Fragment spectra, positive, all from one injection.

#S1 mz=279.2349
67.055 30 C5H7+
79.056 19 C6H7+
81.071 90 C6H9+
91.055 12 C7H7+
93.071 28 C7H9+
95.087 100 C7H11+
96.090 12
105.071 8 C8H9+
107.087 19 C8H11+
109.103 28 C8H13+
117.072 5 C9H9+
119.088 5 C9H11+
121.102 10 C9H13+
123.117 8 C9H15+
131.086 17 C10H11+
133.103 10 C10H13+
135.080 4 C9H11O+
135.118 15 C10H15+
137.133 6 C10H17+
145.102 11 C11H13+
147.118 10 C11H15+
149.134 12 C11H17+
159.120 9
173.134 11
177.130 5 C12H17O+
279.233 4 C18H31O2+ precursor
ID: Composition C18H31O2+; not identified further. Likely class: Fatty Acyls. Confidence 1.00. RT 427 s.

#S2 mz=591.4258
411.365 100 C29H47O+
412.368 35
588.398 4
589.430 56
ID: Ion C35H59O7+, likely [M+H]+ of C35H58O7; structure open. Confidence 0.93. RT 509 s.
Possible structures for C35H58O7 [M+H]+ (probability): CCC(CCC(C)C1CCC2C3C(=O)C=C4CC(OC5OC(CO)C(O)C(O)C5O)CCC4(C)C3CCC12C)C(C)C, p=0.47 | other, p=0.53

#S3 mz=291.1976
79.056 26 C6H7+
81.072 22 C6H9+
91.054 33 C7H7+
93.071 31 C7H9+
95.050 27 C6H7O+
95.086 27 C7H11+
97.063 11
97.102 11 C7H13+
105.071 39 C8H9+
107.049 16 C7H7O+
107.088 22 C8H11+
109.068 11
109.102 15 C8H13+
111.080 12 C7H11O+
117.072 12 C9H9+
119.087 20 C9H11+
121.101 15 C9H13+
123.081 10 C8H11O+
125.099 12 C8H13O+
131.087 18 C10H11+
133.102 16 C10H13+
137.098 18 C9H13O+
145.104 11
147.082 14 C10H11O+
147.117 16 C11H15+
151.113 100 C10H15O+
163.113 22 C11H15O+
165.094 17
165.128 13 C11H17O+
175.114 11 C12H15O+
192.140 15
207.141 12 C13H19O2+ (C5H8O lost)
209.051 10
248.202 10
277.218 13
291.199 13 C18H27O3+ precursor
ID: Composition C18H27O3+; not identified further. Confidence 1.00. RT 385 s.

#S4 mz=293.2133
79.056 11 C6H7+
81.070 20 C6H9+
91.053 10 C7H7+
93.070 17 C7H9+
95.049 10 C6H7O+
95.087 15 C7H11+
105.072 16 C8H9+
107.050 51 C7H7O+
107.087 15 C8H11+
109.067 14 C7H9O+
117.071 13 C9H9+
119.087 11 C9H11+
121.064 18 C8H9O+
125.098 9 C8H13O+
131.087 16 C10H11+
135.081 7 C9H11O+
137.099 7 C9H13O+
143.086 7 C11H11+
145.104 8 C11H13+
147.082 15 C10H11O+
147.118 9 C11H15+
149.098 22 C10H13O+
151.078 18 C9H11O2+
151.113 43 C10H15O+
159.117 17 C12H15+
160.077 23
163.113 24 C11H15O+
165.094 7 C10H13O2+
165.128 13 C11H17O+
171.034 7
175.113 8 C12H15O+
177.129 7 C12H17O+
179.106 15 C11H15O2+
275.204 8 C18H27O2+ (H2O lost)
291.195 11
293.214 100 C18H29O3+ precursor
ID: Composition C18H29O3+; not identified further. Confidence 1.00. RT 399 s.

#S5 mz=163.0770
77.040 39 C6H5+ (C4H6O2 lost)
95.050 18 C6H7O+ (C4H4O lost)
105.035 100 C7H5O+ (C3H6O lost)
106.038 6
ID: Composition C10H11O2+; not identified further. Confidence 1.00. RT 440 s.
Possible structures (probability): Allyl benzoate, C=CCOC(=O)c1ccccc1 as [M+H]+, p=0.32 | Benzoylacetone, CC(=O)CC(=O)c1ccccc1 as [M+H]+, p=0.07 | cyclopropyl benzoate, O=C(OC1CC1)c1ccccc1 as [M+H]+, p=0.04 | 3-hydroxypropyl benzoate, O=C(OCCCO)c1ccccc1 as [M+H-H2O]+, p=0.03 | 2-hydroxypropyl benzoate, CC(O)COC(=O)c1ccccc1 as [M+H-H2O]+, p=0.03 | other, p=0.51

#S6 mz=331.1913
81.070 9 C6H9+
91.054 3 C7H7+
105.036 4 C7H5O+
119.053 5
119.086 5 C9H11+
121.104 5 C9H13+
125.098 4 C8H13O+
131.083 3
163.078 3 C10H11O2+
271.182 3
329.168 4
331.190 100 C20H27O4+ precursor
ID: Composition C20H27O4+; not identified further. Confidence 0.94. RT 419 s.

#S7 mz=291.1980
79.055 6 C6H7+
81.071 12 C6H9+
93.071 7 C7H9+
95.050 12 C6H7O+
95.086 5 C7H11+
105.071 6 C8H9+
107.049 5 C7H7O+
107.088 4 C8H11+
109.064 4 C7H9O+
121.066 5 C8H9O+
123.045 14 C7H7O2+
131.087 10 C10H11+
135.081 10 C9H11O+
145.103 7 C11H13+
149.097 6 C10H13O+
151.076 5 C9H11O2+
151.114 35 C10H15O+
157.102 4 C12H13+
161.058 4
161.098 5 C11H13O+
165.093 100 C10H13O2+
166.095 14
181.057 6
193.124 49 C12H17O2+ (C6H10O lost)
194.124 6
ID: Composition C18H27O3+; not identified further. Confidence 0.95. RT 420 s.

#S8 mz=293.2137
79.054 5 C6H7+
81.035 5 C5H5O+
81.071 6 C6H9+
83.086 5 C6H11+
91.055 6 C7H7+
93.072 7 C7H9+
95.050 19 C6H7O+
95.086 9 C7H11+
97.066 4 C6H9O+
105.071 7 C8H9+
107.050 6 C7H7O+
107.087 6 C8H11+
117.071 6 C9H9+
119.087 5 C9H11+
121.066 9 C8H9O+
121.102 6 C9H13+
123.082 3 C8H11O+
131.085 6 C10H11+
133.102 4 C10H13+
135.083 7 C9H11O+
137.099 4
145.103 5 C11H13+
149.096 6 C10H13O+
151.113 83 C10H15O+
152.116 7
159.118 4 C12H15+
163.112 6 C11H15O+
165.089 7
165.129 11 C11H17O+
177.128 8 C12H17O+
237.151 3 C14H21O3+ (C4H8 lost)
275.206 4
291.192 4
293.212 100 C18H29O3+ precursor
ID: Composition C18H29O3+; not identified further. Confidence 1.00. RT 410 s.

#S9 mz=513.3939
80.948 5
95.087 17 C7H11+
107.086 4 C8H11+
119.088 13 C9H11+
121.100 6
133.102 14 C10H13+
135.116 7
147.115 15
149.133 17 C11H17+
161.133 15 C12H17+
163.145 9
173.132 4 C13H17+
175.150 22 C13H19+
177.164 6 C13H21+
187.147 16
189.165 80 C14H21+
190.170 8
191.179 40 C14H23+
201.162 9
202.167 7
203.180 100 C15H23+
204.182 16
215.181 7 C16H23+
217.194 8
227.124 8
229.196 6 C17H25+
231.208 4
249.186 5 C16H25O2+
253.136 4
256.262 6
261.189 4 C17H25O2+
263.198 15
283.266 7 C18H35O2+
393.355 10 C29H45+
453.370 6
511.357 8
ID: Composition C33H53O4+; not identified further. Likely class: Prenol lipids. Confidence 1.00. RT 564 s.

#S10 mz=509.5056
181.085 5
209.075 5
223.093 5
226.214 28
237.111 8
253.265 26 C16H33N2+
254.250 100 C16H32NO+
255.252 21
267.122 4
271.276 27 C16H35N2O+
281.297 11 C18H37N2+
282.281 100 C18H36NO+
283.282 20
299.307 17 C18H39N2O+
300.310 4
310.308 18
311.313 9
323.141 4
327.346 4
335.181 4
506.332 4
507.329 17
ID: Ion C32H65N2O2+, likely [M+H]+ of C32H64N2O2; structure open. Likely class: Fatty Acyls. Confidence 0.94. RT 674 s.
Possible structures for C32H64N2O2 [M+H]+ (probability): N-[2-(tetradecanoylamino)ethyl]hexadecanamide, CCCCCCCCCCCCCCCC(=O)NCCNC(=O)CCCCCCCCCCCCC, p=0.50 | other, p=0.50

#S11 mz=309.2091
123.045 10 C7H7O2+
165.093 48 C10H13O2+
166.096 4
179.109 5 C11H15O2+
193.124 100 C12H17O2+
194.128 9
ID: Tentative composition C18H29O4+. Confidence 0.88. RT 419 s.

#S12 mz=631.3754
97.103 8 C7H13+
107.087 12 C8H11+
109.102 8 C8H13+
123.043 7 C7H7O2+
125.098 41 C8H13O+
135.082 6 C9H11O+
153.093 15 C9H13O2+
163.112 6 C11H15O+
171.103 42 C9H15O3+
189.113 21 C9H17O4+
193.122 7 C12H17O2+
199.135 11 C11H19O3+
217.146 12 C11H21O4+
227.131 100 C12H19O4+
228.133 10
245.141 7 C12H21O5+
249.149 8 C15H21O3+
277.178 7 C17H25O3+
319.194 5 C19H27O4+
331.191 8 C20H27O4+
333.204 7
353.229 6
379.214 7 C21H31O6+
397.225 54 C21H33O7+
398.231 15
415.240 30 C21H35O8+
416.239 12
443.268 67 C23H39O8+
444.273 13
517.308 7 C26H45O10+
567.322 10 C30H47O10+ (C2H8O2 lost)
613.360 23 C32H53O11+ (H2O lost)
614.366 8
628.395 18
629.410 40
631.379 44 C32H55O12+ precursor
ID: Ion C32H55O12+, likely [M+H]+ of C32H54O12; structure open. Likely class: Glycerolipids. Confidence 0.93. RT 434 s.
Possible structures for C32H54O12 [M+H]+ (probability): CCOC(=O)CCCCCCCC(=O)OCC(COC(=O)CCCCCCCC(=O)O)OC(=O)CCCCCCCC(=O)O (in silico), p=0.07 | CCOC(=O)CCCCCCCC(=O)OC(COC(=O)CCCCCCCC(=O)O)COC(=O)CCCCCCCC(=O)O (in silico), p=0.03 | other, p=0.90

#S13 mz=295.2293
67.055 9 C5H7+
79.058 6
81.071 12 C6H9+
83.087 10 C6H11+
91.055 15 C7H7+
93.071 22 C7H9+
95.050 61 C6H7O+
95.087 24 C7H11+
97.101 7 C7H13+
105.070 16 C8H9+
107.087 26 C8H11+
109.066 11 C7H9O+
109.101 6 C8H13+
117.070 6 C9H9+
119.086 20 C9H11+
121.067 13 C8H9O+
121.102 19 C9H13+
123.081 10 C8H11O+
131.085 18 C10H11+
133.101 8 C10H13+
135.116 9 C10H15+
137.096 8 C9H13O+
145.102 16 C11H13+
147.084 8
147.118 9 C11H15+
149.096 11 C10H13O+
149.136 7
151.113 100 C10H15O+
152.117 11
161.097 9
163.113 14 C11H15O+
177.128 7 C12H17O+
223.136 7 C13H19O3+ (C5H12 lost)
275.204 7
277.218 6 C18H29O2+ (H2O lost)
293.213 23
ID: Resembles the [M+H-H2O]+ spectrum of FA 18:3;O2 (m/z 293.2111); the precursor differs by +H2. That gives C18H31O3+. Treat the relationship as a lead only. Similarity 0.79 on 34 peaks. RT 394 s.

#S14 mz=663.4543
123.043 5
311.295 10
377.191 4
380.746 5
383.138 9
384.145 8
389.254 9
409.766 6
429.289 6
438.292 6
438.792 9
439.204 41 C26H32O4P+
440.204 12
495.268 100 C30H40O4P+
496.270 37
496.326 5
497.280 6
551.328 58 C34H48O4P+
552.333 36
553.329 4
554.876 5
607.392 46 C38H56O4P+ (C4H8 lost)
608.391 13
661.417 6
661.482 4
663.460 25 C42H64O4P+ precursor
ID: [M+H]+ of Tris(2,4-di-tert-butylphenyl)phosphate (C42H63O4P); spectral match. CC(C)(C)c1ccc(OP(=O)(Oc2ccc(C(C)(C)C)cc2C(C)(C)C)Oc2ccc(C(C)(C)C)cc2C(C)(C)C)c(C(C)(C)C)c1. (Organic acids and derivatives > Organic phosphoric acids and derivatives). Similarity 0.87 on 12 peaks. RT 718 s.

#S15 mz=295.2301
67.055 14 C5H7+
79.056 35 C6H7+
81.034 87 C5H5O+
81.071 39 C6H9+
83.050 19 C5H7O+
91.056 25 C7H7+
93.071 40 C7H9+
95.051 72 C6H7O+
95.087 35 C7H11+
97.104 9 C7H13+
105.071 51 C8H9+
107.086 49 C8H11+
109.066 29 C7H9O+
109.102 31 C8H13+
119.087 30 C9H11+
121.101 11 C9H13+
123.082 8 C8H11O+
125.097 11 C8H13O+
131.087 11 C10H11+
133.102 62 C10H13+
135.082 12 C9H11O+
135.118 11 C10H15+
137.097 12 C9H13O+
147.118 33 C11H15+
149.133 9 C11H17+
151.113 100 C10H15O+
152.116 8
161.134 22 C12H17+
163.114 9 C11H15O+
165.128 65 C11H17O+
166.133 9
171.119 11
179.144 14 C12H19O+
231.213 11
249.225 12
277.218 27 C18H29O2+ (H2O lost)
ID: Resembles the [M+H-H2O]+ spectrum of FA 18:3;O2 (m/z 293.2111); the precursor differs by +H2. That gives C18H31O3+. Reads as two more hydrogens (a reduced form). The link is tentative. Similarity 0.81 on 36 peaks. RT 443 s.

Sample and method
Organism or sample type: Homo sapiens
Mass spectrometer: maXis
Preparation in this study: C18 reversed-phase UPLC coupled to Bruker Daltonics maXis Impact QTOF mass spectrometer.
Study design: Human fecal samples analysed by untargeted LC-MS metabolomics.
Material: feces
Method: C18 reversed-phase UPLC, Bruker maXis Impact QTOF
Dataset: ONR - Human- QTOF
Accession: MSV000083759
